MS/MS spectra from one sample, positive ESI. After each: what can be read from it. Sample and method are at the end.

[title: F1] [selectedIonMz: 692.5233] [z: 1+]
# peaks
551.5021   100 C35H67O4+;
137.1321   7 C10H17+;
123.1168   21 C9H15+;
111.1168   13 C8H15+;
109.1016   39 C8H13+;
97.1016   26 C7H13+;
95.0861   55 C7H11+;
85.1017   16 C6H13+;
83.0862   39 C6H11+;
81.0705   30 C6H9+
END
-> phosphatidylethanolamine; PE 32:0; C37H74NO8P; [M+H]+. Observed at 504 s.

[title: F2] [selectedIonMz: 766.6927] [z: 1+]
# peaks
521.4551   26 C33H61O4+;
495.4389   39;
481.4247   26 C30H57O4+;
123.1170   48 C9H15+;
111.1169   33 C8H15+;
109.1015   74 C8H13+;
97.1016   53 C7H13+;
95.0861   100 C7H11+;
83.0862   64 C6H11+;
81.0705   63 C6H9+
END
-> [M+NH4]+ of TG 44:1, C47H88O6 (rule-based lipid annotation). Only the total of carbons and double bonds is known. Observed at 525 s.

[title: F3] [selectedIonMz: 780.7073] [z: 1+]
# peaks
535.4697   53;
521.4565   70 C33H61O4+;
509.4560   60 C32H61O4+;
495.4405   57 C31H59O4+;
123.1170   56 C9H15+;
109.1015   74 C8H13+;
97.1017   79 C7H13+;
95.0860   100 C7H11+;
83.0861   57 C6H11+;
81.0704   88 C6H9+
END
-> Lipid: TG 45:1 (C48H90O6, [M+NH4]+). Only the total of carbons and double bonds is known. Observed at 555 s.

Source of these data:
Sample origin: Streptomyces albus
MS platform: Q Exactive
Preparation in this study: Grown on ISP2 agar for 6 days; extracted with butanol or methanol; analysed on a Q Exactive.
Extract: methanol
Strain: ATCC 21838
Medium: ISP2 agar
Time: 6 days
Study: Streptomyces albus ATCC 21838
MassIVE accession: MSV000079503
